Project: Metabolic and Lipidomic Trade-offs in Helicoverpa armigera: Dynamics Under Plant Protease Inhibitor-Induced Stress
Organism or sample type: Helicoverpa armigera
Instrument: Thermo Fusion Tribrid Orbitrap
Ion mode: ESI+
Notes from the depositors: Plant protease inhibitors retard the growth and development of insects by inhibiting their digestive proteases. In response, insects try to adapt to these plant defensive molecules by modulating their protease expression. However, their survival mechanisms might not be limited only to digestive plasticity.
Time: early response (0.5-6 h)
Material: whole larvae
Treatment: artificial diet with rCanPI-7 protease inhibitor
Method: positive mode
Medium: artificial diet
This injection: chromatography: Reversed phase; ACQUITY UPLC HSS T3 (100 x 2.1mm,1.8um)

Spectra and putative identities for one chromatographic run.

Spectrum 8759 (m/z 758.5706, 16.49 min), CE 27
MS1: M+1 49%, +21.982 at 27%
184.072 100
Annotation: Lipid PC 34:2 (C42H80NO8P, [M+H]+); chains and positions are not fixed.
Fragment ions: 184.072 C5H15NO4P+

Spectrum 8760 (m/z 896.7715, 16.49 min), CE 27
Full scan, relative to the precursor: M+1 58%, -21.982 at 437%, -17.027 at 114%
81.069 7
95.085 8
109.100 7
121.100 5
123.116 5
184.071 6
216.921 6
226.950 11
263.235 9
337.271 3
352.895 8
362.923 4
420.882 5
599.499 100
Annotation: Ion formula probably C57H102NO6+.
Fragment ions: 81.069 C6H9+; 95.085 C7H11+; 109.100 C8H13+; 121.100 C9H13+; 123.116 C9H15+; 263.235 C18H31O+; 599.499 C39H67O4+

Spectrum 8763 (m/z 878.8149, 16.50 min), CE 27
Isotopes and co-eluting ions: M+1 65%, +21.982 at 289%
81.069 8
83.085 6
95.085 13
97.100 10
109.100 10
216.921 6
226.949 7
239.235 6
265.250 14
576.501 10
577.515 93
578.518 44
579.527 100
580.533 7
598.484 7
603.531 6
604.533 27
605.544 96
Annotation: Level 3: TG 52:1 | C55H104O6 | [M+NH4]+.
Fragment ions: 81.069 C6H9+; 83.085 C6H11+; 95.085 C7H11+; 97.100 C7H13+; 109.100 C8H13+; 239.235 C16H31O+; 265.250 C18H33O+; 577.515 C37H69O4+; 579.527 C37H71O4+; 605.544 C39H73O4+

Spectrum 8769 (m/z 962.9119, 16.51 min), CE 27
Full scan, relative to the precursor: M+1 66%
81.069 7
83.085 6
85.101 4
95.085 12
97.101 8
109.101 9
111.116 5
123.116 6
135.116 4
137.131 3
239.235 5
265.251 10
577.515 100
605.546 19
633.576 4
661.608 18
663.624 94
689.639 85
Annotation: [M+NH4]+ of TG 58:1, C61H116O6 (rule-based lipid annotation).
Fragment ions: 81.069 C6H9+; 83.085 C6H11+; 95.085 C7H11+; 97.101 C7H13+; 109.101 C8H13+; 111.116 C8H15+; 123.116 C9H15+; 239.235 C16H31O+; 265.251 C18H33O+; 577.515 C37H69O4+; 605.546 C39H73O4+; 661.608 C43H81O4+; 663.624 C43H83O4+; 689.639 C45H85O4+

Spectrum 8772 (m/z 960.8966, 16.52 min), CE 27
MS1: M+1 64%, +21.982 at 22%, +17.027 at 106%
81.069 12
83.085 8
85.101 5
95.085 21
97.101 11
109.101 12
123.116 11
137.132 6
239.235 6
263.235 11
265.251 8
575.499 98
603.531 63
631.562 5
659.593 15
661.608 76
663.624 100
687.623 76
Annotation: triacylglycerol; TG 58:2; C61H114O6; [M+NH4]+.
Fragment ions: 81.069 C6H9+; 83.085 C6H11+; 85.101 C6H13+; 95.085 C7H11+; 97.101 C7H13+; 109.101 C8H13+; 123.116 C9H15+; 137.132 C10H17+; 239.235 C16H31O+; 263.235 C18H31O+; 265.251 C18H33O+; 575.499 C37H67O4+; 603.531 C39H71O4+; 631.562 C41H75O4+; 659.593 C43H79O4+; 661.608 C43H81O4+; 663.624 C43H83O4+; 687.623 C45H83O4+

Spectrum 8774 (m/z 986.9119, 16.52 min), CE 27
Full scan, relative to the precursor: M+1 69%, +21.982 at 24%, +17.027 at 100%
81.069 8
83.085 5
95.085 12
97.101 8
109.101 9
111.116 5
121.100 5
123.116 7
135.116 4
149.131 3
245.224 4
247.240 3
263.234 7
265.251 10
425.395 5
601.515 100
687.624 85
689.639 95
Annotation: triacylglycerol; TG 60:3; C63H116O6; [M+NH4]+.
Fragment ions: 81.069 C6H9+; 83.085 C6H11+; 95.085 C7H11+; 97.101 C7H13+; 109.101 C8H13+; 111.116 C8H15+; 121.100 C9H13+; 123.116 C9H15+; 263.234 C18H31O+; 265.251 C18H33O+; 425.395 C27H53O3+; 601.515 C39H69O4+; 687.624 C45H83O4+; 689.639 C45H85O4+

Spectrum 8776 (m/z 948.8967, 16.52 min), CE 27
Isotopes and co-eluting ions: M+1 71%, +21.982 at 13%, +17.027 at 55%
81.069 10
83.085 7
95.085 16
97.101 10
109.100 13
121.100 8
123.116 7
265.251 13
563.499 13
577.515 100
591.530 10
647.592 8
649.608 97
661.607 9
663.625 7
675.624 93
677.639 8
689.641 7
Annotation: triacylglycerol; TG 57:1; C60H114O6; [M+NH4]+.
Fragment ions: 81.069 C6H9+; 83.085 C6H11+; 95.085 C7H11+; 97.101 C7H13+; 109.100 C8H13+; 121.100 C9H13+; 123.116 C9H15+; 265.251 C18H33O+; 563.499 C36H67O4+; 577.515 C37H69O4+; 591.530 C38H71O4+; 647.592 C42H79O4+; 649.608 C42H81O4+; 661.607 C43H81O4+; 663.625 C43H83O4+; 675.624 C44H83O4+; 677.639 C44H85O4+; 689.641 C45H85O4+

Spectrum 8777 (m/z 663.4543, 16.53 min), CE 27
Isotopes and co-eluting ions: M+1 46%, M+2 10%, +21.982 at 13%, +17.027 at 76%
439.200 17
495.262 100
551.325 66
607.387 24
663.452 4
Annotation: Level 2: Tris(2,4-di-tert-butylphenyl)phosphate | C42H63O4P | [M+H]+ | CC(C)(C)c1ccc(OP(=O)(Oc2ccc(C(C)(C)C)cc2C(C)(C)C)Oc2ccc(C(C)(C)C)cc2C(C)(C)C)c(C(C)(C)C)c1.
Fragment ions: 439.200 C26H32O4P+; 495.262 C30H40O4P+; 551.325 C34H48O4P+; 607.387 C38H56O4P+; 663.452 C42H64O4P+ precursor

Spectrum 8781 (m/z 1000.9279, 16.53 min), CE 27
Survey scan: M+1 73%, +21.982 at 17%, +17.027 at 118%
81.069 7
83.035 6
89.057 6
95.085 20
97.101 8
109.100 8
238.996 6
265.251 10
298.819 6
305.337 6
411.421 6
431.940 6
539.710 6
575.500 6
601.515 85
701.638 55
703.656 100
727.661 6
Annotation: Lipid: TG 61:3 (C64H118O6, [M+NH4]+).
Fragment ions: 81.069 C6H9+; 95.085 C7H11+; 97.101 C7H13+; 109.100 C8H13+; 265.251 C18H33O+; 575.500 C37H67O4+; 601.515 C39H69O4+; 701.638 C46H85O4+; 703.656 C46H87O4+; 727.661 C48H87O4+

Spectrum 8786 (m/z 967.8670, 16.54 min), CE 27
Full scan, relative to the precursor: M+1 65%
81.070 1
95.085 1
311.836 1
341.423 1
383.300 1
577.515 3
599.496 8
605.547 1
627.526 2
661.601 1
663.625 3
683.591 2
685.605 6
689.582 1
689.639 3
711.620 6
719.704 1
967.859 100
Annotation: Ion formula probably C61H116NaO6+.
Fragment ions: 81.070 C6H9+; 95.085 C7H11+; 599.496 C37H68NaO4+; 627.526 C39H72NaO4+; 683.591 C43H80NaO4+; 711.620 C45H84NaO4+; 719.704 C49H92NaO+; 967.859 C61H116NaO6+ precursor

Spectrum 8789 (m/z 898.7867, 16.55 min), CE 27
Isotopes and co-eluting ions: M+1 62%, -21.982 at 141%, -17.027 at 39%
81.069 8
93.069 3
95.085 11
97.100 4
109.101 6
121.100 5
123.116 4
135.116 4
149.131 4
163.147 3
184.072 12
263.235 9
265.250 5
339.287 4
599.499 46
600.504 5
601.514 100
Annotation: Likely formula C57H100O6 ([M+NH4]+, ion C57H104NO6+).
Fragment ions: 81.069 C6H9+; 95.085 C7H11+; 97.100 C7H13+; 109.101 C8H13+; 121.100 C9H13+; 123.116 C9H15+; 149.131 C11H17+; 263.235 C18H31O+; 265.250 C18H33O+; 599.499 C39H67O4+; 601.514 C39H69O4+

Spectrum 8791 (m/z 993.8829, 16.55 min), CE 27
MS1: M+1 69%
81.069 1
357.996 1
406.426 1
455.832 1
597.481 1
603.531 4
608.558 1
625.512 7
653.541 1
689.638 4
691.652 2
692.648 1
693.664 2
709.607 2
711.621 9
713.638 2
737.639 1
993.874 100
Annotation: Ion formula probably C63H118NaO6+.
Fragment ions: 81.069 C6H9+; 597.481 C37H66NaO4+; 625.512 C39H70NaO4+; 653.541 C41H74NaO4+; 709.607 C45H82NaO4+; 737.639 C47H86NaO4+; 993.874 C63H118NaO6+ precursor

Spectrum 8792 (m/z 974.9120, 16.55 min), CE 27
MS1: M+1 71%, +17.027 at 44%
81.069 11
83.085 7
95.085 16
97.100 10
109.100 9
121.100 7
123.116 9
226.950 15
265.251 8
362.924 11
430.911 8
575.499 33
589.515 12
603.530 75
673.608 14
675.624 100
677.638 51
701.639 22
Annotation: Level 3: TG 59:2 | C62H116O6 | [M+NH4]+.
Fragment ions: 81.069 C6H9+; 83.085 C6H11+; 95.085 C7H11+; 97.100 C7H13+; 109.100 C8H13+; 121.100 C9H13+; 123.116 C9H15+; 265.251 C18H33O+; 575.499 C37H67O4+; 589.515 C38H69O4+; 603.530 C39H71O4+; 673.608 C44H81O4+; 675.624 C44H83O4+; 677.638 C44H85O4+; 701.639 C46H85O4+

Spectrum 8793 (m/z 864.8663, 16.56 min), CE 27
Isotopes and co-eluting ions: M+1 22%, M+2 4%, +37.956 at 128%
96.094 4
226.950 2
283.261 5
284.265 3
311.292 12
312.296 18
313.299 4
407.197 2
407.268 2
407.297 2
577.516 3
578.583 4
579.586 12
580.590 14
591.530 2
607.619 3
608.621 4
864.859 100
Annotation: No confident match or formula.

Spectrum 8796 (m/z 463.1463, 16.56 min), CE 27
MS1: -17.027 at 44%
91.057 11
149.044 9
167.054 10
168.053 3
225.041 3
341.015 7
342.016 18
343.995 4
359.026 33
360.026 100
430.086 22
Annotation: No annotation.

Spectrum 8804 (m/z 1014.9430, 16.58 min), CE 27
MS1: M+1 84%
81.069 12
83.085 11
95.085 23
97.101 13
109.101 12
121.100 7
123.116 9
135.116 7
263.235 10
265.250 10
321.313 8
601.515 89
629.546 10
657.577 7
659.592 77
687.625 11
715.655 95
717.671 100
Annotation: Level 3: TG 62:3 | C65H120O6 | [M+NH4]+.
Fragment ions: 81.069 C6H9+; 83.085 C6H11+; 95.085 C7H11+; 97.101 C7H13+; 109.101 C8H13+; 121.100 C9H13+; 123.116 C9H15+; 135.116 C10H15+; 263.235 C18H31O+; 265.250 C18H33O+; 321.313 C22H41O+; 601.515 C39H69O4+; 629.546 C41H73O4+; 657.577 C43H77O4+; 659.592 C43H79O4+; 687.625 C45H83O4+; 715.655 C47H87O4+; 717.671 C47H89O4+

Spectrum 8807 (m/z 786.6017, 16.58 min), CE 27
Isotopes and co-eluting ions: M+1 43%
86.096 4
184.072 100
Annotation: Ion formula C44H85NO8P+; adduct and structure open.
Fragment ions: 184.072 C5H15NO4P+

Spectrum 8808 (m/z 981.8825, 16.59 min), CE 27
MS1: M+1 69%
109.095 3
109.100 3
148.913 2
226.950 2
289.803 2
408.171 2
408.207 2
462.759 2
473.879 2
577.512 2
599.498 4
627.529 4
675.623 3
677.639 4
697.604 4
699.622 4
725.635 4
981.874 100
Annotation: Ion formula probably C62H118NaO6+.
Fragment ions: 109.100 C8H13+; 599.498 C37H68NaO4+; 627.529 C39H72NaO4+; 697.604 C44H82NaO4+; 725.635 C46H86NaO4+; 981.874 C62H118NaO6+ precursor

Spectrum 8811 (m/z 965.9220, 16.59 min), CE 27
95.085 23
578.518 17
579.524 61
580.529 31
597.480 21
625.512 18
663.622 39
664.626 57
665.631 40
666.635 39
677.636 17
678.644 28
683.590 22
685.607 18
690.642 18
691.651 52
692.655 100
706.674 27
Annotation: Ion formula C60H121N2O6+; adduct and structure open. This ion alone may not settle the call.
Fragment ions: 95.085 C7H11+; 580.529 C36H70NO4+; 663.622 C43H83O4+; 664.626 C42H82NO4+; 666.635 C42H84NO4+; 677.636 C44H85O4+; 683.590 C40H79N2O6+; 685.607 C40H81N2O6+; 691.651 C45H87O4+; 692.655 C44H86NO4+

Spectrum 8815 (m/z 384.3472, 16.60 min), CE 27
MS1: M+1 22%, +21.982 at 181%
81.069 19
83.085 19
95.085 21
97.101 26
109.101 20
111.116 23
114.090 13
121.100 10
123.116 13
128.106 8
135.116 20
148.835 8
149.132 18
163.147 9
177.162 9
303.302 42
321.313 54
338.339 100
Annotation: Likely formula C23H45NO3 ([M+H]+, ion C23H46NO3+).
Fragment ions: 81.069 C6H9+; 83.085 C6H11+; 95.085 C7H11+; 97.101 C7H13+; 109.101 C8H13+; 111.116 C8H15+; 114.090 C6H12NO+; 121.100 C9H13+; 123.116 C9H15+; 128.106 C7H14NO+; 135.116 C10H15+; 149.132 C11H17+; 163.147 C12H19+; 177.162 C13H21+; 303.302 C22H39+; 321.313 C22H41O+; 338.339 C22H44NO+
Candidates for C23H45NO3 [M+H]+, with the chance of each: 14% 23-amino-23-oxotricosanoic acid, NC(=O)CCCCCCCCCCCCCCCCCCCCCC(=O)O; 86% something else

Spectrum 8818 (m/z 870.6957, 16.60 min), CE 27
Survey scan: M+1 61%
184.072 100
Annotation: PC 42:2, C50H96NO8P, [M+H]+; phosphatidylcholine by its class-specific fragments.
Fragment ions: 184.072 C5H15NO4P+

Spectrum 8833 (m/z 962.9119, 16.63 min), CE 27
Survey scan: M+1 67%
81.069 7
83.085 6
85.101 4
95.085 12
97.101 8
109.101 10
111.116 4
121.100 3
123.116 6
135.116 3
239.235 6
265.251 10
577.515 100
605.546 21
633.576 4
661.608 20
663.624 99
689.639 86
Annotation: [M+NH4]+ of TG 58:1, C61H116O6 (rule-based lipid annotation).
Fragment ions: 81.069 C6H9+; 83.085 C6H11+; 95.085 C7H11+; 97.101 C7H13+; 109.101 C8H13+; 123.116 C9H15+; 239.235 C16H31O+; 265.251 C18H33O+; 577.515 C37H69O4+; 605.546 C39H73O4+; 633.576 C41H77O4+; 661.608 C43H81O4+; 663.624 C43H83O4+; 689.639 C45H85O4+

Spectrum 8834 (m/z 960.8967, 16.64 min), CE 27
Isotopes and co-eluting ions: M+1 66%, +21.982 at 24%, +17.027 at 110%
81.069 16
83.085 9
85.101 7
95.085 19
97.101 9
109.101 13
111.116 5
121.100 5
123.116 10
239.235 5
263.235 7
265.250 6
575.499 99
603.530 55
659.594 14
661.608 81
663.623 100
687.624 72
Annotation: Level 3: TG 58:2 | C61H114O6 | [M+NH4]+.
Fragment ions: 81.069 C6H9+; 83.085 C6H11+; 85.101 C6H13+; 95.085 C7H11+; 97.101 C7H13+; 109.101 C8H13+; 111.116 C8H15+; 121.100 C9H13+; 123.116 C9H15+; 239.235 C16H31O+; 263.235 C18H31O+; 265.250 C18H33O+; 575.499 C37H67O4+; 603.530 C39H71O4+; 659.594 C43H79O4+; 661.608 C43H81O4+; 663.623 C43H83O4+; 687.624 C45H83O4+

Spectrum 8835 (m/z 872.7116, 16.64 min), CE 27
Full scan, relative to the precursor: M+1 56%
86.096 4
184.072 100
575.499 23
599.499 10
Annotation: PC 42:1, C50H98NO8P, [M+H]+; phosphatidylcholine by its class-specific fragments. Sum composition; the individual chains are not resolved.
Fragment ions: 184.072 C5H15NO4P+; 575.499 C37H67O4+

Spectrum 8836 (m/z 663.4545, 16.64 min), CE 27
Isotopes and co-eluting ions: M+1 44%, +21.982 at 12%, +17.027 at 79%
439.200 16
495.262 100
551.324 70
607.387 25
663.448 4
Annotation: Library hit: Tris(2,4-di-tert-butylphenyl)phosphate; C42H63O4P; [M+H]+; CC(C)(C)c1ccc(OP(=O)(Oc2ccc(C(C)(C)C)cc2C(C)(C)C)Oc2ccc(C(C)(C)C)cc2C(C)(C)C)c(C(C)(C)C)c1.
Fragment ions: 439.200 C26H32O4P+; 495.262 C30H40O4P+; 551.324 C34H48O4P+; 607.387 C38H56O4P+; 663.448 C42H64O4P+ precursor

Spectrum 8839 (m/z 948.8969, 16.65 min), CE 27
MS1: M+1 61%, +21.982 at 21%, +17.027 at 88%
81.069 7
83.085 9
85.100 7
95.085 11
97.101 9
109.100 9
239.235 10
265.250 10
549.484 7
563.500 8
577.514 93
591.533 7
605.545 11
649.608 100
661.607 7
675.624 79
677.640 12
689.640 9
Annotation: Lipid: TG 57:1 (C60H114O6, [M+NH4]+).
Fragment ions: 81.069 C6H9+; 83.085 C6H11+; 85.100 C6H13+; 95.085 C7H11+; 97.101 C7H13+; 109.100 C8H13+; 239.235 C16H31O+; 265.250 C18H33O+; 549.484 C35H65O4+; 563.500 C36H67O4+; 577.514 C37H69O4+; 591.533 C38H71O4+; 605.545 C39H73O4+; 649.608 C42H81O4+; 661.607 C43H81O4+; 675.624 C44H83O4+; 677.640 C44H85O4+; 689.640 C45H85O4+

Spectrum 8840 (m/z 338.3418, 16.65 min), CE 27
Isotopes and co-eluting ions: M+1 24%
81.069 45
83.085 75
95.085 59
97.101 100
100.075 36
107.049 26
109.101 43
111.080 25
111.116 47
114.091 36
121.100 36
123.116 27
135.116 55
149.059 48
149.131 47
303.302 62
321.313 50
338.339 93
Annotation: Ion formula C22H44NO+; adduct and structure open.
Fragment ions: 81.069 C6H9+; 83.085 C6H11+; 95.085 C7H11+; 97.101 C7H13+; 100.075 C5H10NO+; 109.101 C8H13+; 111.080 C7H11O+; 111.116 C8H15+; 114.091 C6H12NO+; 121.100 C9H13+; 123.116 C9H15+; 135.116 C10H15+; 149.131 C11H17+; 303.302 C22H39+; 321.313 C22H41O+; 338.339 C22H44NO+ precursor

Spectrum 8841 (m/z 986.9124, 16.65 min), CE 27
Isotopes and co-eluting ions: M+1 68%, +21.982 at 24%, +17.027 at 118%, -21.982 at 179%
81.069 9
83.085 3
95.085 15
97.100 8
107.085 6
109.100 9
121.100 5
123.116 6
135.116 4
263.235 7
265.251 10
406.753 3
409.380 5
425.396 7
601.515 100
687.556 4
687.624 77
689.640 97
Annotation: Level 3: TG 60:3 | C63H116O6 | [M+NH4]+. Only the total of carbons and double bonds is known.
Fragment ions: 81.069 C6H9+; 95.085 C7H11+; 97.100 C7H13+; 107.085 C8H11+; 109.100 C8H13+; 121.100 C9H13+; 123.116 C9H15+; 263.235 C18H31O+; 265.251 C18H33O+; 409.380 C30H49+; 425.396 C27H53O3+; 601.515 C39H69O4+; 687.624 C45H83O4+; 689.640 C45H85O4+

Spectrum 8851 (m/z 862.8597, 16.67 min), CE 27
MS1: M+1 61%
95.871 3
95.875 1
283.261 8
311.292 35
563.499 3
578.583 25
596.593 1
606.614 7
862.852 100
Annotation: Unknown.
